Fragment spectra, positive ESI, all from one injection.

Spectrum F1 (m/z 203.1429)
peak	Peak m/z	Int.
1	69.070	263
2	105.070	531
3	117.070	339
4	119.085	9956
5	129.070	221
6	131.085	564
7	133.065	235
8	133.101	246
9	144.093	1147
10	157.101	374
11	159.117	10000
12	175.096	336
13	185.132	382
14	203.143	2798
Composition C14H19O+; not identified further. tR 262 s.
Annotated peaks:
105.070 = C8H9+ (loss of C6H10O)
119.085 = C9H11+ (loss of C5H8O)
131.085 = C10H11+ (loss of C4H8O)
144.093 = C11H12+•
159.117 = C12H15+ (loss of C2H4O)
203.143 = C14H19O+ precursor

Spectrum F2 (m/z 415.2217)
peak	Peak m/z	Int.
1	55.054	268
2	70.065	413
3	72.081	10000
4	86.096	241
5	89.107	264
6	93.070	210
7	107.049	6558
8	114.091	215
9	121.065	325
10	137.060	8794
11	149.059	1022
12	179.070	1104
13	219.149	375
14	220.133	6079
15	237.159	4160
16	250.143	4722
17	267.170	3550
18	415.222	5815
Likely formula C23H30N2O5 ([M+H]+, ion C23H31N2O5+). tR 275 s.
Annotated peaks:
70.065 = C4H8N+
72.081 = C4H10N+
107.049 = C7H7O+
137.060 = C8H9O2+
149.059 = C9H9O2+
179.070 = C10H11O3+
220.133 = C13H18NO2+
237.159 = C13H21N2O2+
250.143 = C14H20NO3+
267.170 = C14H23N2O3+
415.222 = C23H31N2O5+ precursor
Structure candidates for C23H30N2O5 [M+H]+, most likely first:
COc1cc(CCC(=O)NCCCCNC(=O)CCc2ccc(O)cc2)ccc1O (in silico) 0.21
none of these 0.79

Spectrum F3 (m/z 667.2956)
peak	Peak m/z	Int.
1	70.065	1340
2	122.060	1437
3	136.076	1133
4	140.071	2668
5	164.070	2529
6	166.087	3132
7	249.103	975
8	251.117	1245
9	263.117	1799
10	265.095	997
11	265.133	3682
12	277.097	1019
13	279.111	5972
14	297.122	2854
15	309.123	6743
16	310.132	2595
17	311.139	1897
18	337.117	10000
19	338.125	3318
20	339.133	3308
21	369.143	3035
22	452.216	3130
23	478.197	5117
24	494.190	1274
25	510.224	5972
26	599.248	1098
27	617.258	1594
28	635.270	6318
Likely formula C34H42N4O10 ([M+H]+, ion C34H43N4O10+). tR 263 s.
Annotated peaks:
70.065 = C4H8N+
122.060 = C7H8NO+
136.076 = C8H10NO+
140.071 = C7H10NO2+
164.070 = C9H10NO2+
166.087 = C9H12NO2+
249.103 = C16H13N2O+
251.117 = C16H15N2O+
263.117 = C17H15N2O+
265.133 = C17H17N2O+
277.097 = C17H13N2O2+
297.122 = C17H17N2O3+
309.123 = C18H17N2O3+
310.132 = C18H18N2O3+•
311.139 = C18H19N2O3+
337.117 = C19H17N2O4+
338.125 = C19H18N2O4+•
339.133 = C19H19N2O4+
369.143 = C20H21N2O5+
452.216 = C25H30N3O5+
478.197 = C26H28N3O6+
494.190 = C26H28N3O7+
510.224 = C27H32N3O7+
599.248 = C33H35N4O7+ (loss of CH8O3)
617.258 = C33H37N4O8+ (loss of CH6O2)
635.270 = C33H39N4O9+ (loss of CH4O)
Structure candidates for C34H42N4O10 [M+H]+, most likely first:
COC(=O)C1C(=O)C2=C(C)C(CC3NC(=O)C(C)=C3CCO)=NC2C1c1[nH]c(CC2NC(=O)C(C(O)CO)=C2C)c(C)c1CCC(=O)O 0.15
none of these 0.85

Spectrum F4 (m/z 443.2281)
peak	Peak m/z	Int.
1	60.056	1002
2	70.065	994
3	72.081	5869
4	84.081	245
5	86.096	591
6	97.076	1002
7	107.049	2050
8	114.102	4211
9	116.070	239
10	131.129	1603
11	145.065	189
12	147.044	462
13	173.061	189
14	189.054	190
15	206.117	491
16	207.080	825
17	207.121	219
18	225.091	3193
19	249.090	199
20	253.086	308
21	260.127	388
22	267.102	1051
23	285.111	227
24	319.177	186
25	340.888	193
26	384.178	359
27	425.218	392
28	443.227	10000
Likely formula C23H30N4O5 ([M+H]+, ion C23H31N4O5+). tR 254 s.
Annotated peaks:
70.065 = C4H8N+
72.081 = C4H10N+
84.081 = C5H10N+
86.096 = C5H12N+
97.076 = C5H9N2+
107.049 = C7H7O+
114.102 = C5H12N3+
116.070 = C5H10NO2+
131.129 = C5H15N4+
147.044 = C9H7O2+
206.117 = C12H16NO2+
207.080 = C15H11O+
225.091 = C15H13O2+
253.086 = C16H13O3+
260.127 = C15H18NO3+
267.102 = C17H15O3+
425.218 = C23H29N4O4+ (loss of H2O)
443.227 = C23H31N4O5+ precursor

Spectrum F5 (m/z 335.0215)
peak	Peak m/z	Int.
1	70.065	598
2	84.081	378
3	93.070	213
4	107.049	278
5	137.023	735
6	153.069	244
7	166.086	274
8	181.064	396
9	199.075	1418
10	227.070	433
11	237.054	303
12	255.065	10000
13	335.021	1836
Likely formula C15H10O7S ([M+H]+, ion C15H11O7S+). tR 261 s.
Annotated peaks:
137.023 = C7H5O3+
199.075 = C13H11O2+
227.070 = C14H11O3+
255.065 = C15H11O4+ (loss of SO3)
335.021 = C15H11O7S+ precursor

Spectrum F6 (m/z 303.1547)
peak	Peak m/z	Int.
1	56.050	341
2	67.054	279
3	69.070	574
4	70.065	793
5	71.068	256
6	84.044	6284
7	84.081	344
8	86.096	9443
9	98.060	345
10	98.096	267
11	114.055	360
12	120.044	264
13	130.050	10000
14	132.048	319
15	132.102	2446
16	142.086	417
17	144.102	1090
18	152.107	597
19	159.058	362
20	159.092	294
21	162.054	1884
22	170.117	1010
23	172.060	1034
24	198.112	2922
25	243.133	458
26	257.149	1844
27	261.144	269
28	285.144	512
Likely formula C13H22N2O6 ([M+H]+, ion C13H23N2O6+). Likely class: Carboxylic acids and derivatives. tR 241 s.
Annotated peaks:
69.070 = C5H9+
70.065 = C4H8N+
84.044 = C4H6NO+
86.096 = C5H12N+
130.050 = C5H8NO3+
132.102 = C6H14NO2+
142.086 = C7H12NO2+
144.102 = C7H14NO2+
152.107 = C9H14NO+
162.054 = C9H8NO2+
170.117 = C9H16NO2+
172.060 = C7H10NO4+
198.112 = C10H16NO3+
243.133 = C11H19N2O4+ (loss of C2H4O2)
257.149 = C12H21N2O4+ (loss of CH2O2)
285.144 = C13H21N2O5+ (loss of H2O)
Structure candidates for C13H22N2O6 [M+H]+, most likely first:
CC(=O)NC(CCC(=O)NC(CC(C)C)C(=O)O)C(=O)O (in silico) 0.19
none of these 0.81

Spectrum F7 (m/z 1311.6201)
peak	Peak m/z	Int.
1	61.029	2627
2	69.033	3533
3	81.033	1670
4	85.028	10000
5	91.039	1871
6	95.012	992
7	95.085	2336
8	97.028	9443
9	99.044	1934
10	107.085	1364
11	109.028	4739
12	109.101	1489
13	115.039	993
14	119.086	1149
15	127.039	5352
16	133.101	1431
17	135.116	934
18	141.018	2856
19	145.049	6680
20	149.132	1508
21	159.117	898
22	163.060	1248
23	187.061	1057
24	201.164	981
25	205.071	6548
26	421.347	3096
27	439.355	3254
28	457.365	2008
Composition C61H99O30+; not identified further. tR 272 s.
Annotated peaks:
61.029 = C2H5O2+
69.033 = C4H5O+
81.033 = C5H5O+
85.028 = C4H5O2+
91.039 = C3H7O3+
95.012 = C5H3O2+
95.085 = C7H11+
97.028 = C5H5O2+
99.044 = C5H7O2+
107.085 = C8H11+
109.028 = C6H5O2+
109.101 = C8H13+
115.039 = C5H7O3+
119.086 = C9H11+
127.039 = C6H7O3+
133.101 = C10H13+
135.116 = C10H15+
141.018 = C6H5O4+
145.049 = C6H9O4+
149.132 = C11H17+
159.117 = C12H15+
163.060 = C6H11O5+
187.061 = C8H11O5+
205.071 = C8H13O6+
421.347 = C30H45O+
439.355 = C30H47O2+
457.365 = C30H49O3+

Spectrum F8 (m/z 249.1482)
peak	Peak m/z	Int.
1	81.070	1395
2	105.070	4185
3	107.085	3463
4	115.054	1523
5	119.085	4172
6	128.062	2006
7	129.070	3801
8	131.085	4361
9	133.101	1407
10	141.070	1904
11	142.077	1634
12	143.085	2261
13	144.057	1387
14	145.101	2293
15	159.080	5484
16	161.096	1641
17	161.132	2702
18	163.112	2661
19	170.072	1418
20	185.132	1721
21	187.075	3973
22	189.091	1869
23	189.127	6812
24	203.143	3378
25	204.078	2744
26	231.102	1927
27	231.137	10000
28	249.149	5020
Composition C15H21O3+; not identified further. tR 264 s.
Annotated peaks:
81.070 = C6H9+
105.070 = C8H9+
107.085 = C8H11+
115.054 = C9H7+
119.085 = C9H11+
128.062 = C10H8+•
129.070 = C10H9+
131.085 = C10H11+
133.101 = C10H13+
142.077 = C11H10+•
143.085 = C11H11+
144.057 = C10H8O+•
145.101 = C11H13+
159.080 = C11H11O+ (loss of C4H10O2)
161.096 = C11H13O+ (loss of C4H8O2)
161.132 = C12H17+ (loss of C3H4O3)
163.112 = C11H15O+ (loss of C4H6O2)
170.072 = C12H10O+•
185.132 = C14H17+ (loss of CH2O2 + H2O)
187.075 = C12H11O2+ (loss of C3H10O)
189.091 = C12H13O2+ (loss of C3H8O)
189.127 = C13H17O+ (loss of C2H4O2)
203.143 = C14H19O+ (loss of CH2O2)
231.137 = C15H19O2+ (loss of H2O)
249.149 = C15H21O3+ precursor

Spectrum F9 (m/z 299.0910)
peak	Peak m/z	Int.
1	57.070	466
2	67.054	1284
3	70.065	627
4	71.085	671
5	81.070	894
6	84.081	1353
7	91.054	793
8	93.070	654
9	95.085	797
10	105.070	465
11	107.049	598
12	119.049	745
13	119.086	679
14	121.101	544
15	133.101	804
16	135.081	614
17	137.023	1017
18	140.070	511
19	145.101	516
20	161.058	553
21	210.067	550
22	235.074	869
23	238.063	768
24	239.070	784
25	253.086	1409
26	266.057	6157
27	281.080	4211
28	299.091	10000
Level 4: C17H15O5+. tR 265 s.
Annotated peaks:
67.054 = C5H7+
81.070 = C6H9+
91.054 = C7H7+
93.070 = C7H9+
105.070 = C8H9+
107.049 = C7H7O+
119.049 = C8H7O+
119.086 = C9H11+
135.081 = C9H11O+
137.023 = C7H5O3+
235.074 = C16H11O2+ (loss of CH2O2 + H2O)
238.063 = C15H10O3+•
239.070 = C15H11O3+ (loss of C2H4O2)
253.086 = C16H13O3+ (loss of CH2O2)
266.057 = C16H10O4+•
281.080 = C17H13O4+ (loss of H2O)
299.091 = C17H15O5+ precursor

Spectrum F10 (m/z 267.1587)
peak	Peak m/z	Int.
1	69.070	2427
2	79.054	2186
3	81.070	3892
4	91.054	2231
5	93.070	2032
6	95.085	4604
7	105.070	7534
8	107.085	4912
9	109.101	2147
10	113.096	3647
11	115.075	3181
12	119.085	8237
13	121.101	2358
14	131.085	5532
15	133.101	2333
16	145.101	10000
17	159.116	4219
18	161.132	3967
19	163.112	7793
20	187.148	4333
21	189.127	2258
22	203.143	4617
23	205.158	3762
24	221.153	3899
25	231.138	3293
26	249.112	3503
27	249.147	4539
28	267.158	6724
Composition C15H23O4+; not identified further. tR 263 s.
Annotated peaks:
69.070 = C5H9+
79.054 = C6H7+
81.070 = C6H9+
91.054 = C7H7+
93.070 = C7H9+
95.085 = C7H11+
105.070 = C8H9+
107.085 = C8H11+
109.101 = C8H13+
113.096 = C7H13O+
115.075 = C6H11O2+
119.085 = C9H11+
121.101 = C9H13+
131.085 = C10H11+
133.101 = C10H13+
145.101 = C11H13+
159.116 = C12H15+
161.132 = C12H17+
163.112 = C11H15O+
187.148 = C14H19+ (loss of CH4O4)
189.127 = C13H17O+ (loss of C2H6O3)
203.143 = C14H19O+ (loss of CH2O2 + H2O)
205.158 = C14H21O+ (loss of CH2O3)
221.153 = C14H21O2+ (loss of CH2O2)
231.138 = C15H19O2+ (loss of 2 H2O)
249.147 = C15H21O3+ (loss of H2O)
267.158 = C15H23O4+ precursor

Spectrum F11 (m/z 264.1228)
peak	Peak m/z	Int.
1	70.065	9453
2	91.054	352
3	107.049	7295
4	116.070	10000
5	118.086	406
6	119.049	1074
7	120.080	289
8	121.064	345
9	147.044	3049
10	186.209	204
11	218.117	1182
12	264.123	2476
Composition C14H18NO4+; not identified further. tR 256 s.
Annotated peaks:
70.065 = C4H8N+
107.049 = C7H7O+
116.070 = C5H10NO2+
118.086 = C5H12NO2+
119.049 = C8H7O+
147.044 = C9H7O2+
218.117 = C13H16NO2+ (loss of CH2O2)
264.123 = C14H18NO4+ precursor

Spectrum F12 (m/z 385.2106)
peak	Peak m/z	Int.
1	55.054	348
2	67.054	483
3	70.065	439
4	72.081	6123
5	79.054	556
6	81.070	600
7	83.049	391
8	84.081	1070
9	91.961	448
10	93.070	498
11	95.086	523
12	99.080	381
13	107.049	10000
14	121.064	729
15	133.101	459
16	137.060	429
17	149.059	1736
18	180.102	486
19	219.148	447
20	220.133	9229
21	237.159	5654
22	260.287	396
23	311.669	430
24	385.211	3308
Composition C22H29N2O4+; not identified further. tR 270 s.
Annotated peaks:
67.054 = C5H7+
70.065 = C4H8N+
72.081 = C4H10N+
79.054 = C6H7+
81.070 = C6H9+
84.081 = C5H10N+
93.070 = C7H9+
95.086 = C7H11+
107.049 = C7H7O+
121.064 = C8H9O+
133.101 = C10H13+
137.060 = C8H9O2+
149.059 = C9H9O2+
180.102 = C10H14NO2+
219.148 = C13H19N2O+
220.133 = C13H18NO2+
237.159 = C13H21N2O2+
385.211 = C22H29N2O4+ precursor

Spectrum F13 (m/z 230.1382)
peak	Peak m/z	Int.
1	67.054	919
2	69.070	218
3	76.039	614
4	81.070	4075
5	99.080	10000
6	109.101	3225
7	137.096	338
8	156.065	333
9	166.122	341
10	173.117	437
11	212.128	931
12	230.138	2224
Composition C11H20NO4+; not identified further. Likely class: Carboxylic acids and derivatives. tR 269 s.
Annotated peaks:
67.054 = C5H7+
76.039 = C2H6NO2+
81.070 = C6H9+
99.080 = C6H11O+
109.101 = C8H13+
173.117 = C9H17O3+ (loss of C2H3NO)
212.128 = C11H18NO3+ (loss of H2O)
230.138 = C11H20NO4+ precursor

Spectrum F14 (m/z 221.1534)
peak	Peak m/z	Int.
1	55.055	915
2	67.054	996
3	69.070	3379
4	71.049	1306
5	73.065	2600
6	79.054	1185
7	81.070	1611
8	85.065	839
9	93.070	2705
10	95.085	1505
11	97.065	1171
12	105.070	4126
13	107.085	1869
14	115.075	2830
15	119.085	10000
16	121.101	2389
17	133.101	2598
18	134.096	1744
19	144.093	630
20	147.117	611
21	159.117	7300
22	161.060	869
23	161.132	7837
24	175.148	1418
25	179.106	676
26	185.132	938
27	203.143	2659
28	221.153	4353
Composition C14H21O2+; not identified further. tR 263 s.
Annotated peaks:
55.055 = C4H7+
67.054 = C5H7+
69.070 = C5H9+
71.049 = C4H7O+
73.065 = C4H9O+
79.054 = C6H7+
81.070 = C6H9+
85.065 = C5H9O+
93.070 = C7H9+
95.085 = C7H11+
97.065 = C6H9O+
105.070 = C8H9+
107.085 = C8H11+
115.075 = C6H11O2+
119.085 = C9H11+
121.101 = C9H13+
133.101 = C10H13+ (loss of C4H8O2)
147.117 = C11H15+ (loss of C3H6O2)
159.117 = C12H15+ (loss of C2H6O2)
161.132 = C12H17+ (loss of C2H4O2)
175.148 = C13H19+ (loss of CH2O2)
179.106 = C11H15O2+ (loss of C3H6)
185.132 = C14H17+ (loss of 2 H2O)
203.143 = C14H19O+ (loss of H2O)
221.153 = C14H21O2+ precursor

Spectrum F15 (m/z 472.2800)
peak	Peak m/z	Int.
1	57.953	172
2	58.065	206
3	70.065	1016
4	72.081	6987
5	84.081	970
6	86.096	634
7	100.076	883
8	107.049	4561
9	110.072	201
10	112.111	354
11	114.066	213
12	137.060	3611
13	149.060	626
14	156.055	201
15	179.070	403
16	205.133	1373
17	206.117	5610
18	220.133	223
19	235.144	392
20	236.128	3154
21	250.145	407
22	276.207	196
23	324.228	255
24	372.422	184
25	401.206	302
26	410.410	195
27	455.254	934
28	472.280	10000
Likely formula C26H37N3O5 ([M+H]+, ion C26H38N3O5+). tR 245 s.
Annotated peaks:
70.065 = C4H8N+
72.081 = C4H10N+
84.081 = C5H10N+
86.096 = C5H12N+
100.076 = C5H10NO+
107.049 = C7H7O+
112.111 = C7H14N+
137.060 = C8H9O2+
149.060 = C9H9O2+
179.070 = C10H11O3+
205.133 = C12H17N2O+
206.117 = C12H16NO2+
235.144 = C13H19N2O2+
236.128 = C13H18NO3+
401.206 = C22H29N2O5+ (loss of C4H9N)
455.254 = C26H35N2O5+ (loss of NH3)
472.280 = C26H38N3O5+ precursor
Structure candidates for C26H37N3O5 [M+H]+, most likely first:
COc1cc(CCC(=O)NCCCN(CCCCN)C(=O)CCc2ccc(O)cc2)ccc1O (in silico) 0.12
COc1cc(CCC(=O)N(CCCCN)CCCNC(=O)CCc2ccc(O)cc2)ccc1O (in silico) 0.05
none of these 0.83

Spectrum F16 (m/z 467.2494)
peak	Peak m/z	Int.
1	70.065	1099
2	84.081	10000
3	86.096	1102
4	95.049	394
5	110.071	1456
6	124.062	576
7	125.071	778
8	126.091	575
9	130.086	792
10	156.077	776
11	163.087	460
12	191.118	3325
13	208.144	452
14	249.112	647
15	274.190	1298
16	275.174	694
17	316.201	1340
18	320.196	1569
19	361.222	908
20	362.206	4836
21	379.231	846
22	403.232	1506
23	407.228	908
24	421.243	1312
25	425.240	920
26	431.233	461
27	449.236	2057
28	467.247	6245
Likely formula C22H34N4O7 ([M+H]+, ion C22H35N4O7+). tR 263 s.
Annotated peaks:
70.065 = C4H8N+
84.081 = C5H10N+
86.096 = C5H12N+
110.071 = C5H8N3+
125.071 = C6H9N2O+
126.091 = C7H12NO+
130.086 = C6H12NO2+
156.077 = C6H10N3O2+
163.087 = C9H11N2O+
191.118 = C11H15N2O+
208.144 = C11H18N3O+
249.112 = C14H17O4+
275.174 = C16H23N2O2+
316.201 = C18H26N3O2+
320.196 = C17H26N3O3+
362.206 = C19H28N3O4+
403.232 = C21H31N4O4+ (loss of CH2O2 + H2O)
407.228 = C20H31N4O5+ (loss of C2H4O2)
421.243 = C21H33N4O5+ (loss of CH2O2)
425.240 = C20H33N4O6+ (loss of C2H2O)
467.247 = C22H35N4O7+ precursor

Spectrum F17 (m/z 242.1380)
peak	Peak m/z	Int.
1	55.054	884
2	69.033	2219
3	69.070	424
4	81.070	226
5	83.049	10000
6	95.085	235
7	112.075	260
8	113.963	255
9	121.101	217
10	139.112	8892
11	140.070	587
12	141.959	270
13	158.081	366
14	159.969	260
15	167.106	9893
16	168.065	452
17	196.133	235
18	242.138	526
Composition C12H20NO4+; not identified further. tR 277 s.
Annotated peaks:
55.054 = C4H7+
69.033 = C4H5O+
69.070 = C5H9+
83.049 = C5H7O+
139.112 = C9H15O+
140.070 = C7H10NO2+
167.106 = C10H15O2+ (loss of C2H5NO2)
168.065 = C8H10NO3+ (loss of C4H10O)
242.138 = C12H20NO4+ precursor

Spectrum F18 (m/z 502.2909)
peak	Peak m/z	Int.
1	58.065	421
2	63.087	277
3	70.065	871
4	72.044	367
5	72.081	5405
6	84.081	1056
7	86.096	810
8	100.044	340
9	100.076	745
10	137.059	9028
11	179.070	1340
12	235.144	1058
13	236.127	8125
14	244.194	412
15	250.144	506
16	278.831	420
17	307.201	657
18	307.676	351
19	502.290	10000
Likely formula C27H39N3O6 ([M+H]+, ion C27H40N3O6+). tR 250 s.
Annotated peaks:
58.065 = C3H8N+
70.065 = C4H8N+
72.044 = C3H6NO+
72.081 = C4H10N+
84.081 = C5H10N+
86.096 = C5H12N+
100.076 = C5H10NO+
137.059 = C8H9O2+
179.070 = C10H11O3+
235.144 = C13H19N2O2+
236.127 = C13H18NO3+
250.144 = C14H20NO3+
307.201 = C17H27N2O3+
502.290 = C27H40N3O6+ precursor
Structure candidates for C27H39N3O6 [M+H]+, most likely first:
COc1cc(CCC(=O)NCCCCNCCCNC(=O)CCc2ccc(O)c(OC)c2)ccc1O (in silico) 0.16
COc1ccc(CCC(=O)NCCCCNCCCNC(=O)CCc2ccc(OC)c(O)c2)cc1O (in silico) 0.03
none of these 0.81

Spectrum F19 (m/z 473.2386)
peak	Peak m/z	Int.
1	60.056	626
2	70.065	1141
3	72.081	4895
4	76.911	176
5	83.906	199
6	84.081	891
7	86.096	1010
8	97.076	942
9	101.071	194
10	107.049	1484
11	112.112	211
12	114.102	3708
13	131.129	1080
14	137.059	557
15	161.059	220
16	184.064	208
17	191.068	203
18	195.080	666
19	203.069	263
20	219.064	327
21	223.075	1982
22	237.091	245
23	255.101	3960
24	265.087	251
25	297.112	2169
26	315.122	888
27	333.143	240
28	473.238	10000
Composition C24H33N4O6+; not identified further. Another ion of the same compound would help confirm this. tR 254 s.
Annotated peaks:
70.065 = C4H8N+
72.081 = C4H10N+
84.081 = C5H10N+
86.096 = C5H12N+
97.076 = C5H9N2+
107.049 = C7H7O+
112.112 = C7H14N+
114.102 = C5H12N3+
131.129 = C5H15N4+
137.059 = C8H9O2+
161.059 = C10H9O2+
195.080 = C14H11O+
203.069 = C12H11O3+
223.075 = C15H11O2+
237.091 = C16H13O2+
255.101 = C16H15O3+
297.112 = C18H17O4+
315.122 = C18H19O5+
333.143 = C17H21N2O5+
473.238 = C24H33N4O6+ precursor

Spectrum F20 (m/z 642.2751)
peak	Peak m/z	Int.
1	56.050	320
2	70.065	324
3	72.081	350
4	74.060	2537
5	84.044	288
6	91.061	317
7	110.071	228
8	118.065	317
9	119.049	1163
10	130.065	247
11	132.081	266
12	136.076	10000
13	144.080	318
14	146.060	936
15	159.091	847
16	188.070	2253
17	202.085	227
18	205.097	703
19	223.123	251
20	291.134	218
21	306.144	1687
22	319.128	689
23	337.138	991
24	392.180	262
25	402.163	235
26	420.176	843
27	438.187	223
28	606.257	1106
Likely formula C31H39N5O10 ([M+H]+, ion C31H40N5O10+). tR 274 s.
Annotated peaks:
74.060 = C3H8NO+
119.049 = C8H7O+
136.076 = C8H10NO+
146.060 = C9H8NO+
159.091 = C10H11N2+
188.070 = C11H10NO2+
205.097 = C11H13N2O2+
306.144 = C15H20N3O4+
319.128 = C16H19N2O5+
337.138 = C16H21N2O6+
420.176 = C20H26N3O7+
606.257 = C31H36N5O8+ (loss of 2 H2O)
Structure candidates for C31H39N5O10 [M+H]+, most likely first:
CC(O)C(=O)NC(C(=O)NC(Cc1ccc(O)cc1)C(=O)NC(C(=O)NC(Cc1c[nH]c2ccccc12)C(=O)O)C(C)O)C(C)O (in silico) 0.21
none of these 0.79

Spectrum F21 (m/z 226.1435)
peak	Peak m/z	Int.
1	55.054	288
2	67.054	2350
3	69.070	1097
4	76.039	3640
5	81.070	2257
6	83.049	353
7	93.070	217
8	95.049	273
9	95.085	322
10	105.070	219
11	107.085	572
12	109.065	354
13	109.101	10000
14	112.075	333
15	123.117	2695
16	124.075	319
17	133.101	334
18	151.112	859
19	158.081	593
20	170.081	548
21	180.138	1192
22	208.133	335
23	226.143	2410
Composition C12H20NO3+; not identified further. tR 262 s.
Annotated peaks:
67.054 = C5H7+
69.070 = C5H9+
76.039 = C2H6NO2+
81.070 = C6H9+
107.085 = C8H11+
109.101 = C8H13+
123.117 = C9H15+
151.112 = C10H15O+ (loss of C2H5NO2)
158.081 = C7H12NO3+ (loss of C5H8)
170.081 = C8H12NO3+ (loss of C4H8)
180.138 = C11H18NO+ (loss of CH2O2)
226.143 = C12H20NO3+ precursor

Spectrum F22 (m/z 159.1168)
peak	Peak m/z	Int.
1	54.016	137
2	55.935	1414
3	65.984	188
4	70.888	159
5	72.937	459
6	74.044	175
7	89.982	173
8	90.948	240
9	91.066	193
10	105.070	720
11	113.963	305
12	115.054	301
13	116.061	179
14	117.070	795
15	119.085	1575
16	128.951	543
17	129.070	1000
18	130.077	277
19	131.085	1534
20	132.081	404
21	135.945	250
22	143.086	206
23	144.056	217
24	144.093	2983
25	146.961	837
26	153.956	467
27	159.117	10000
Composition C12H15+; not identified further. tR 266 s.
Annotated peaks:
105.070 = C8H9+ (loss of C4H6)
115.054 = C9H7+ (loss of C3H8)
117.070 = C9H9+ (loss of C3H6)
119.085 = C9H11+ (loss of C3H4)
129.070 = C10H9+ (loss of C2H6)
131.085 = C10H11+ (loss of C2H4)
144.093 = C11H12+•
159.117 = C12H15+ precursor

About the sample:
Organism: Mus musculus
Instrument: Q Exactive
Run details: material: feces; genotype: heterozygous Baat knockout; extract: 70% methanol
Title: BAAT knockout mouse metabolome
Repository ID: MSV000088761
